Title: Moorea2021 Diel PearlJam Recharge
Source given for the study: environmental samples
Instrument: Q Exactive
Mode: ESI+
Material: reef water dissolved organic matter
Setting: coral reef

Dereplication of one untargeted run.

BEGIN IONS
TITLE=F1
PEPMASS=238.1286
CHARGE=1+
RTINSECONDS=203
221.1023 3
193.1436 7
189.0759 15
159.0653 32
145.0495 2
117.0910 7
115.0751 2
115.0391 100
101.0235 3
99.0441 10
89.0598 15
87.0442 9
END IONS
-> Composition C9H20NO6+; not identified further. (p = 1.00).
Peak formulas, by exact mass: 189.0759 C8H13O5+ (CH7NO lost); 159.0653 C7H11O4+ (C2H9NO2 lost); 117.0910 C6H13O2+; 115.0391 C5H7O3+; 99.0441 C5H7O2+; 89.0598 C4H9O2+; 87.0442 C4H7O2+

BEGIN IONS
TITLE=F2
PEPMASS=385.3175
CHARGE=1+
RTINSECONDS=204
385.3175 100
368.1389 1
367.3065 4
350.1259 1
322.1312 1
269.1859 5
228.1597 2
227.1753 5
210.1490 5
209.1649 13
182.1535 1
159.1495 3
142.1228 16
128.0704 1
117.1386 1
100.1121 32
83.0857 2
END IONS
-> Likely formula C20H40N4O3 ([M+H]+, ion C20H41N4O3+). (p = 0.99).
Chance of each structure for C20H40N4O3 [M+H]+: CC(=O)NCCCCCCNC(=O)CCCCC(=O)NCCCCCCN (in silico) 19%; something else 81%
Peak formulas, by exact mass: 385.3175 C20H41N4O3+ precursor; 367.3065 C20H39N4O2+ (H2O lost); 269.1859 C14H25N2O3+; 228.1597 C12H22NO3+; 227.1753 C12H23N2O2+; 210.1490 C12H20NO2+; 209.1649 C12H21N2O+; 159.1495 C8H19N2O+; 142.1228 C8H16NO+; 117.1386 C6H17N2+; 100.1121 C6H14N+; 83.0857 C6H11+

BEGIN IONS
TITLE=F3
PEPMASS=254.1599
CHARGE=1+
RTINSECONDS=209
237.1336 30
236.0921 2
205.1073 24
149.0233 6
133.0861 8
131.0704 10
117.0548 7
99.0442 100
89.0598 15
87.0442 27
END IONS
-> Likely formula C10H20O6 ([M+NH4]+, ion C10H24NO6+). (p = 0.98).
Chance of each structure for C10H20O6 [M+NH4]+: methyl 3-[2-[2-(2-hydroxyethoxy)ethoxy]ethoxy]propanoate, COC(=O)CCOCCOCCOCCO 21%; COCCOC(=O)CCOCCOCCO (in silico) 3%; something else 76%
Peak formulas, by exact mass: 237.1336 C10H21O6+ (NH3 lost); 205.1073 C9H17O5+ (CH7NO lost); 133.0861 C6H13O3+; 131.0704 C6H11O3+; 117.0548 C5H9O3+; 99.0442 C5H7O2+; 89.0598 C4H9O2+; 87.0442 C4H7O2+

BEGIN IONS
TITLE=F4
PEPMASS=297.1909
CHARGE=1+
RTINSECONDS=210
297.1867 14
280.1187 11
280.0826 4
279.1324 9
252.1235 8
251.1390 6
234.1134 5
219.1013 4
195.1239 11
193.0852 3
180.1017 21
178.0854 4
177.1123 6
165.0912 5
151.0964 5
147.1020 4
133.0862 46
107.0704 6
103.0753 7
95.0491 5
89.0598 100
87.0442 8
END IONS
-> Likely formula C13H28O7 ([M+H]+, ion C13H29O7+). Class: Organooxygen compounds. (p = 0.94).
Peak formulas, by exact mass: 177.1123 C8H17O4+; 165.0912 C10H13O2+; 151.0964 C6H15O4+; 133.0862 C6H13O3+; 107.0704 C4H11O3+; 103.0753 C5H11O2+; 95.0491 C6H7O+; 89.0598 C4H9O2+; 87.0442 C4H7O2+

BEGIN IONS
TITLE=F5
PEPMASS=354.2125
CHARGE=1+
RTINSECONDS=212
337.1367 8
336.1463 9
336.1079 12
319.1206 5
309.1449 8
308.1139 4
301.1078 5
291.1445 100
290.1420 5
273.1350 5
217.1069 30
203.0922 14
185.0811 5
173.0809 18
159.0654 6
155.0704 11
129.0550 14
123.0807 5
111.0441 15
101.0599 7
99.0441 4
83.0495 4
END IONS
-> Likely formula C15H28O8 ([M+NH4]+, ion C15H32NO8+). (p = 0.97).
Peak formulas, by exact mass: 291.1445 C13H23O7+ (C2H9NO lost); 185.0811 C9H13O4+; 173.0809 C8H13O4+; 159.0654 C7H11O4+; 155.0704 C8H11O3+; 129.0550 C6H9O3+; 123.0807 C8H11O+; 111.0441 C6H7O2+; 101.0599 C5H9O2+; 99.0441 C5H7O2+; 83.0495 C5H7O+

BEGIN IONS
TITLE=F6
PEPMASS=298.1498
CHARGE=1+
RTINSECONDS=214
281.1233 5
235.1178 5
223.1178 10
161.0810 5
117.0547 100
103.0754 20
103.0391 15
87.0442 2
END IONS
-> Composition C11H24NO8+; not identified further. (p = 1.00).
Peak formulas, by exact mass: 281.1233 C11H21O8+ (NH3 lost); 235.1178 C10H19O6+ (CH5NO2 lost); 223.1178 C9H19O6+ (C2H5NO2 lost); 161.0810 C7H13O4+; 117.0547 C5H9O3+; 103.0754 C5H11O2+; 103.0391 C4H7O3+

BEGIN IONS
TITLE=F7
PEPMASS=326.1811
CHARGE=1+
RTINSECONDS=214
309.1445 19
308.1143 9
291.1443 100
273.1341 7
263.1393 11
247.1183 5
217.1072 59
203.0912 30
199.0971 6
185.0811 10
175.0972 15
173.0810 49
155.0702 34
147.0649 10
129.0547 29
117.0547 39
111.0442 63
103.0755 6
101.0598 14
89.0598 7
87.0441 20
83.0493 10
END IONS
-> Likely formula C13H24O8 ([M+NH4]+, ion C13H28NO8+). (p = 0.98).
Peak formulas, by exact mass: 291.1443 C13H23O7+ (H2O + NH3 lost); 273.1341 C13H21O6+ (2 H2O + NH3 lost); 247.1183 C11H19O6+ (C2H9NO2 lost); 217.1072 C10H17O5+; 199.0971 C10H15O4+; 175.0972 C8H15O4+; 173.0810 C8H13O4+; 155.0702 C8H11O3+; 147.0649 C6H11O4+; 129.0547 C6H9O3+; 117.0547 C5H9O3+; 111.0442 C6H7O2+; 103.0755 C5H11O2+; 101.0598 C5H9O2+; 89.0598 C4H9O2+; 87.0441 C4H7O2+; 83.0493 C5H7O+

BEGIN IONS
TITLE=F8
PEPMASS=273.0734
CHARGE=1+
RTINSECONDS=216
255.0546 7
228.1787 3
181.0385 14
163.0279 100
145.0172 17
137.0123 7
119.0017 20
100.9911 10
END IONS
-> No confident match or formula.

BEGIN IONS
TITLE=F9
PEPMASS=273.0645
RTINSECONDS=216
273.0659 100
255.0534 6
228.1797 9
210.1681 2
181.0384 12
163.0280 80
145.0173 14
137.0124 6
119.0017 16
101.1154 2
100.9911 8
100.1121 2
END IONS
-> Not annotated.

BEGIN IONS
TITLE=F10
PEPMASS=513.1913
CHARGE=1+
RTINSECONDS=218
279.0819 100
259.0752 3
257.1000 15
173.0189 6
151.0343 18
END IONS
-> Unassigned.

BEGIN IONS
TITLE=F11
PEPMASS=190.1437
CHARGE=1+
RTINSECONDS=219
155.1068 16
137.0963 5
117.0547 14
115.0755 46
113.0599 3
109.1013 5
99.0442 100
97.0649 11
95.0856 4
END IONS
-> Composition C9H20NO3+; not identified further. (p = 1.00).
Peak formulas, by exact mass: 155.1068 C9H15O2+ (H2O + NH3 lost); 137.0963 C9H13O+ (2 H2O + NH3 lost); 117.0547 C5H9O3+ (C4H11N lost); 115.0755 C6H11O2+ (C3H9NO lost); 109.1013 C8H13+ (CH7NO3 lost); 99.0442 C5H7O2+ (C4H13NO lost); 97.0649 C6H9O+ (C3H11NO2 lost)

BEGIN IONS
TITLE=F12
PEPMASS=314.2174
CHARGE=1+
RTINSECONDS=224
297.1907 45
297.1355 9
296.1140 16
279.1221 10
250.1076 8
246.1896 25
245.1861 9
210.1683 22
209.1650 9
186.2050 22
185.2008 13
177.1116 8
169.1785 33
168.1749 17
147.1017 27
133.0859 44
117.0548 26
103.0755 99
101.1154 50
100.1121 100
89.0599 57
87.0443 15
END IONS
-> Composition C13H32NO7+; not identified further. (p = 0.99).
Peak formulas, by exact mass: 297.1907 C13H29O7+ (NH3 lost); 168.1749 C11H22N+; 147.1017 C7H15O3+; 133.0859 C6H13O3+; 117.0548 C5H9O3+; 103.0755 C5H11O2+; 89.0599 C4H9O2+; 87.0443 C4H7O2+

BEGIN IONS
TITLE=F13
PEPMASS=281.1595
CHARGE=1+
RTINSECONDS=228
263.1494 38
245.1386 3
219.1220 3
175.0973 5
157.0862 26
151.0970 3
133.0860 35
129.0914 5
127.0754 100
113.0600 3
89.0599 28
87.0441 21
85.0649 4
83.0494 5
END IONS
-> Composition C12H25O7+; not identified further. (p = 1.00).
Peak formulas, by exact mass: 263.1494 C12H23O6+ (H2O lost); 175.0973 C8H15O4+; 133.0860 C6H13O3+; 129.0914 C7H13O2+; 127.0754 C7H11O2+; 89.0599 C4H9O2+; 87.0441 C4H7O2+; 85.0649 C5H9O+; 83.0494 C5H7O+

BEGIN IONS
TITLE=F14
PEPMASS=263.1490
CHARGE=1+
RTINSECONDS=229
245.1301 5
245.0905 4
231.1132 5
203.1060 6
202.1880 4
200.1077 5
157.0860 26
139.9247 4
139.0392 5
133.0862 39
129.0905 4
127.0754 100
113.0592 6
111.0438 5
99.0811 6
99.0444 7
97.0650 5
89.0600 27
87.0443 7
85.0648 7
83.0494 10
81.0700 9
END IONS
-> Composition C12H23O6+; not identified further. (p = 1.00).
Peak formulas, by exact mass: 157.0860 C8H13O3+; 139.0392 C7H7O3+; 133.0862 C6H13O3+; 129.0905 C7H13O2+; 127.0754 C7H11O2+; 113.0592 C6H9O2+; 111.0438 C6H7O2+; 99.0811 C6H11O+; 99.0444 C5H7O2+; 97.0650 C6H9O+; 89.0600 C4H9O2+; 87.0443 C4H7O2+; 85.0648 C5H9O+; 83.0494 C5H7O+; 81.0700 C6H9+

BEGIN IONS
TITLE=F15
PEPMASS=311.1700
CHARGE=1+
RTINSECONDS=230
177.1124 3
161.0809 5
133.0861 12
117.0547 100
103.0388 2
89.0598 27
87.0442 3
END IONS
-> Composition C13H27O8+; not identified further. (p = 1.00).
Peak formulas, by exact mass: 161.0809 C7H13O4+; 133.0861 C6H13O3+; 117.0547 C5H9O3+; 89.0598 C4H9O2+

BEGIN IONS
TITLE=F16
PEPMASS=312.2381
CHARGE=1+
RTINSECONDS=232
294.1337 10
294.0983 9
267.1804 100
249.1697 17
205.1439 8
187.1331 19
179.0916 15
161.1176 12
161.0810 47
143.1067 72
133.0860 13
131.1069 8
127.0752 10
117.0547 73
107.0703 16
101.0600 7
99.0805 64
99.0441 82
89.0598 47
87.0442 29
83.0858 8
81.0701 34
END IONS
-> Likely formula C14H30O6 ([M+NH4]+, ion C14H34NO6+). (p = 0.92).
Peak formulas, by exact mass: 267.1804 C12H27O6+ (C2H7N lost); 249.1697 C12H25O5+ (C2H9NO lost); 161.1176 C8H17O3+; 161.0810 C7H13O4+; 143.1067 C8H15O2+; 133.0860 C6H13O3+; 131.1069 C7H15O2+; 127.0752 C7H11O2+; 117.0547 C5H9O3+; 107.0703 C4H11O3+; 101.0600 C5H9O2+; 99.0805 C6H11O+; 99.0441 C5H7O2+; 89.0598 C4H9O2+; 87.0442 C4H7O2+; 83.0858 C6H11+; 81.0701 C6H9+

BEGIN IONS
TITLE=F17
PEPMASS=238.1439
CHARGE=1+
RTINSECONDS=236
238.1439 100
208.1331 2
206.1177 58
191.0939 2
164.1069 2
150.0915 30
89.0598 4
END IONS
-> Composition C13H20NO3+; not identified further. (p = 0.99).
Peak formulas, by exact mass: 238.1439 C13H20NO3+ precursor; 206.1177 C12H16NO2+ (CH4O lost); 164.1069 C10H14NO+ (C3H6O2 lost); 150.0915 C9H12NO+ (C4H8O2 lost)

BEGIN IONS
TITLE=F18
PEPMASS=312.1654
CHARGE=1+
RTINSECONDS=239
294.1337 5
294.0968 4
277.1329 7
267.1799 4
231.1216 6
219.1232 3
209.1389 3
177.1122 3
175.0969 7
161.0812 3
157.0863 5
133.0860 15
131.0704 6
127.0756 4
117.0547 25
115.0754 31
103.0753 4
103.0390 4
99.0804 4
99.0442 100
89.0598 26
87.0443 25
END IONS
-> Likely formula C12H22O8 ([M+NH4]+, ion C12H26NO8+). (p = 0.97).
Chance of each structure for C12H22O8 [M+NH4]+: O=C(O)CCOCCOCCOCCOCCC(=O)O 27%; something else 73%
Peak formulas, by exact mass: 175.0969 C8H15O4+; 157.0863 C8H13O3+; 133.0860 C6H13O3+; 131.0704 C6H11O3+; 127.0756 C7H11O2+; 117.0547 C5H9O3+; 115.0754 C6H11O2+; 103.0390 C4H7O3+; 99.0804 C6H11O+; 99.0442 C5H7O2+; 89.0598 C4H9O2+; 87.0443 C4H7O2+

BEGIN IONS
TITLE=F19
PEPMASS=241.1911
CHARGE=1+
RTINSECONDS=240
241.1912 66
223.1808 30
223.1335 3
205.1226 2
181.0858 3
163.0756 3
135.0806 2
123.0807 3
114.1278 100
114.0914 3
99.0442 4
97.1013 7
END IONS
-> Composition C13H25N2O2+; not identified further. (p = 0.97).
Peak formulas, by exact mass: 241.1912 C13H25N2O2+ precursor; 223.1808 C13H23N2O+ (H2O lost); 114.1278 C7H16N+; 97.1013 C7H13+

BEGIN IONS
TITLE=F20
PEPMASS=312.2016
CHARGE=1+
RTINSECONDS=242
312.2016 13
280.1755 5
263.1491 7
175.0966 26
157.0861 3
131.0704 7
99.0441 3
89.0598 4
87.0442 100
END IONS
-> Likely formula C13H26O7 ([M+NH4]+, ion C13H30NO7+). (p = 0.99).
Chance of each structure for C13H26O7 [M+NH4]+: COCCOCCOCCOCCOCCOC(C)=O 18%; 2-methoxy-1,4,7,10,13,16-hexaoxacyclooctadecane, COC1COCCOCCOCCOCCOCCO1 7%; COCCOCCOCCOCCOCCOCC=O 3%; something else 72%
Peak formulas, by exact mass: 312.2016 C13H30NO7+ precursor; 280.1755 C12H26NO6+ (CH4O lost); 263.1491 C12H23O6+ (CH7NO lost); 131.0704 C6H11O3+; 89.0598 C4H9O2+; 87.0442 C4H7O2+
